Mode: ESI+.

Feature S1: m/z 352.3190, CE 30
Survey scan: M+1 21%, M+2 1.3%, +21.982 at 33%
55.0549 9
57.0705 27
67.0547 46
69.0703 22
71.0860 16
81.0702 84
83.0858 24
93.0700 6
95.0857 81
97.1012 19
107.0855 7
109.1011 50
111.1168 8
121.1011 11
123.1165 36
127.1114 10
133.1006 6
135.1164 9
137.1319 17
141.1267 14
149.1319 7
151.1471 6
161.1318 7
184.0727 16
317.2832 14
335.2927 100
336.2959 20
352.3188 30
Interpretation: Likely formula C22H38O2 ([M+NH4]+, ion C22H42NO2+). Likely class: Fatty Acyls. RT 786 s.
Fragment ions: 55.0549: C4H7+ | 57.0705: C4H9+ | 67.0547: C5H7+ | 69.0703: C5H9+ | 71.0860: C5H11+ | 81.0702: C6H9+ | 83.0858: C6H11+ | 93.0700: C7H9+ | 95.0857: C7H11+ | 97.1012: C7H13+ | 107.0855: C8H11+ | 109.1011: C8H13+ | 111.1168: C8H15+ | 121.1011: C9H13+ | 123.1165: C9H15+ | 127.1114: C8H15O+ | 133.1006: C10H13+ | 135.1164: C10H15+ | 137.1319: C10H17+ | 141.1267: C9H17O+ | 149.1319: C11H17+ | 151.1471: C11H19+ | 161.1318: C12H17+ | 317.2832: C22H37O+ | 335.2927: C22H39O2+ | 352.3188: precursor

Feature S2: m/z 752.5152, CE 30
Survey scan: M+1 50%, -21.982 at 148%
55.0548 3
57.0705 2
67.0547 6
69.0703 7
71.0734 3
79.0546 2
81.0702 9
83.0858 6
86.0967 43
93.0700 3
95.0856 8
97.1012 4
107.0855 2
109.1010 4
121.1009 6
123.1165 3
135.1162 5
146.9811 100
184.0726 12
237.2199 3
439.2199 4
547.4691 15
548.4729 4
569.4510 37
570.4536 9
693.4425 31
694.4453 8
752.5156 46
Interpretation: Composition C40H76NNaO8P+; not identified further. Likely class: Glycerophospholipids. RT 802 s.
Fragment ions: 67.0547: C5H7+ | 69.0703: C5H9+ | 81.0702: C6H9+ | 83.0858: C6H11+ | 86.0967: C5H12N+ | 95.0856: C7H11+ | 97.1012: C7H13+ | 121.1009: C9H13+ | 135.1162: C10H15+ | 146.9811: C2H5NaO4P+ | 547.4691: C33H64NaO4+ | 752.5156: precursor

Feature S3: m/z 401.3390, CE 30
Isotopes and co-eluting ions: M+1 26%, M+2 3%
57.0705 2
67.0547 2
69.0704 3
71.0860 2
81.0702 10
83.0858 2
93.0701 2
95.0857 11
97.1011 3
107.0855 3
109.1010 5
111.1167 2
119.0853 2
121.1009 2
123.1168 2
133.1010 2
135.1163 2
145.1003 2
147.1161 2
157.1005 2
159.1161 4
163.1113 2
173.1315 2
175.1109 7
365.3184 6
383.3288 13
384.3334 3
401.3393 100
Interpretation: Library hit: 7-Oxocholesterol; C27H44O2; [M+H]+; CC(C)CCCC(C)C1CCC2C3C(=O)C=C4CC(O)CCC4(C)C3CCC12C. RT 782 s.
Fragment ions: 57.0705: C4H9+ | 67.0547: C5H7+ | 69.0704: C5H9+ | 81.0702: C6H9+ | 83.0858: C6H11+ | 93.0701: C7H9+ | 95.0857: C7H11+ | 107.0855: C8H11+ | 109.1010: C8H13+ | 119.0853: C9H11+ | 121.1009: C9H13+ | 123.1168: C9H15+ | 133.1010: C10H13+ | 135.1163: C10H15+ | 145.1003: C11H13+ | 147.1161: C11H15+ | 157.1005: C12H13+ | 159.1161: C12H15+ | 163.1113: C11H15O+ | 173.1315: C13H17+ | 175.1109: C12H15O+ | 365.3184: C27H41+ | 383.3288: C27H43O+ | 401.3393: precursor

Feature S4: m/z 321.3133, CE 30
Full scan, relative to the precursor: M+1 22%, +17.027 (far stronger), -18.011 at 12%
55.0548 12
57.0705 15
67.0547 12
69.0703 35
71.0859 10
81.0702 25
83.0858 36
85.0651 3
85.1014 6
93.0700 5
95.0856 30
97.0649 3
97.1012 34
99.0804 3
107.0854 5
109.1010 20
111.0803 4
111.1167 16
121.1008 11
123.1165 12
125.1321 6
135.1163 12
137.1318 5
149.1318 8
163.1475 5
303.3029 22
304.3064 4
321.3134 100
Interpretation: Composition C22H41O+; not identified further. RT 793 s.
Fragment ions: 55.0548: C4H7+ | 57.0705: C4H9+ | 67.0547: C5H7+ | 69.0703: C5H9+ | 71.0859: C5H11+ | 81.0702: C6H9+ | 83.0858: C6H11+ | 85.0651: C5H9O+ | 85.1014: C6H13+ | 93.0700: C7H9+ | 95.0856: C7H11+ | 97.0649: C6H9O+ | 97.1012: C7H13+ | 99.0804: C6H11O+ | 107.0854: C8H11+ | 109.1010: C8H13+ | 111.0803: C7H11O+ | 111.1167: C8H15+ | 121.1008: C9H13+ | 123.1165: C9H15+ | 125.1321: C9H17+ | 135.1163: C10H15+ | 137.1318: C10H17+ | 149.1318: C11H17+ | 163.1475: C12H19+ | 321.3134: precursor

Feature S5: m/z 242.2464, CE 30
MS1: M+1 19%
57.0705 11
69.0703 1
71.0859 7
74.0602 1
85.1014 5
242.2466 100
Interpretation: Composition C15H32NO+; not identified further. RT 797 s.
Fragment ions: 57.0705: C4H9+ | 69.0703: C5H9+ | 71.0859: C5H11+ | 74.0602: C3H8NO+ | 85.1014: C6H13+ | 242.2466: precursor

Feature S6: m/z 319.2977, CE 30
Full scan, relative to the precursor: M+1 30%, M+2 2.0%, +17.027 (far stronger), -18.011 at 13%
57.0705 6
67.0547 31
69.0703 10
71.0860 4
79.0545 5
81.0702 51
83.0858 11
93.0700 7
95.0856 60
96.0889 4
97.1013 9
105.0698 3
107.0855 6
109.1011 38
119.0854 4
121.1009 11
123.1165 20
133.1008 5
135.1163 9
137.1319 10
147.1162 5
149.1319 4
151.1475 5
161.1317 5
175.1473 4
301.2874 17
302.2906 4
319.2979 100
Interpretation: Composition C22H39O+; not identified further. Likely class: Fatty Acyls. RT 781 s.
Fragment ions: 57.0705: C4H9+ | 67.0547: C5H7+ | 69.0703: C5H9+ | 71.0860: C5H11+ | 79.0545: C6H7+ | 81.0702: C6H9+ | 83.0858: C6H11+ | 93.0700: C7H9+ | 95.0856: C7H11+ | 97.1013: C7H13+ | 105.0698: C8H9+ | 107.0855: C8H11+ | 109.1011: C8H13+ | 119.0854: C9H11+ | 121.1009: C9H13+ | 123.1165: C9H15+ | 133.1008: C10H13+ | 135.1163: C10H15+ | 137.1319: C10H17+ | 147.1162: C11H15+ | 149.1319: C11H17+ | 151.1475: C11H19+ | 161.1317: C12H17+ | 175.1473: C13H19+ | 301.2874: C22H37+ | 319.2979: precursor

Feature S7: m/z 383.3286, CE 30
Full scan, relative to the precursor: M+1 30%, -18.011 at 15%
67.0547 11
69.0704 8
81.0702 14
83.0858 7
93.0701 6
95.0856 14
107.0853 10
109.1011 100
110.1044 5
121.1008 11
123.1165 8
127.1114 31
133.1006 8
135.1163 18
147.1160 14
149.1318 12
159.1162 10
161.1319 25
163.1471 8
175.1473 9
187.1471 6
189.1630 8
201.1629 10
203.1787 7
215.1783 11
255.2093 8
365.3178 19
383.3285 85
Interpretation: Composition C27H43O+; not identified further. Likely class: Steroids and steroid derivatives. RT 789 s.
Fragment ions: 67.0547: C5H7+ | 69.0704: C5H9+ | 81.0702: C6H9+ | 83.0858: C6H11+ | 93.0701: C7H9+ | 95.0856: C7H11+ | 107.0853: C8H11+ | 109.1011: C8H13+ | 121.1008: C9H13+ | 123.1165: C9H15+ | 127.1114: C8H15O+ | 133.1006: C10H13+ | 135.1163: C10H15+ | 147.1160: C11H15+ | 149.1318: C11H17+ | 159.1162: C12H15+ | 161.1319: C12H17+ | 163.1471: C12H19+ | 175.1473: C13H19+ | 187.1471: C14H19+ | 189.1630: C14H21+ | 201.1629: C15H21+ | 203.1787: C15H23+ | 215.1783: C16H23+ | 383.3285: precursor

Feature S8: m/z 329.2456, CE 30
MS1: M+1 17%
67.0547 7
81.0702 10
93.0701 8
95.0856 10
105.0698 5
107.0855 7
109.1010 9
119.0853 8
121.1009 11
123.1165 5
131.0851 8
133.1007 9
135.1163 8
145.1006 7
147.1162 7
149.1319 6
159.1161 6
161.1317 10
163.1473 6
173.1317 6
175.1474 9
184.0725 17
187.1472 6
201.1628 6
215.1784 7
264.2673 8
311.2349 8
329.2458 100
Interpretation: C22H33O2+ fits the precursor and fragments; [M+H]+ of C22H32O2. Structure not assigned. RT 781 s.
Fragment ions: 67.0547: C5H7+ | 81.0702: C6H9+ | 93.0701: C7H9+ | 95.0856: C7H11+ | 105.0698: C8H9+ | 107.0855: C8H11+ | 109.1010: C8H13+ | 119.0853: C9H11+ | 121.1009: C9H13+ | 123.1165: C9H15+ | 131.0851: C10H11+ | 133.1007: C10H13+ | 135.1163: C10H15+ | 145.1006: C11H13+ | 147.1162: C11H15+ | 149.1319: C11H17+ | 159.1161: C12H15+ | 161.1317: C12H17+ | 163.1473: C12H19+ | 173.1317: C13H17+ | 175.1474: C13H19+ | 187.1472: C14H19+ | 201.1628: C15H21+ | 215.1784: C16H23+ | 329.2458: precursor

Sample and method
Sample origin: Homo sapiens
Strain: RKO
Material: colorectal cancer cells
Time: 72 h pyruvate deprivation
Method: positive mode, HSS T3 reversed phase
Treatment: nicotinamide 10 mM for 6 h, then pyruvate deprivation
Genotype: SIRT3 knockdown (shSIRT3)
Title: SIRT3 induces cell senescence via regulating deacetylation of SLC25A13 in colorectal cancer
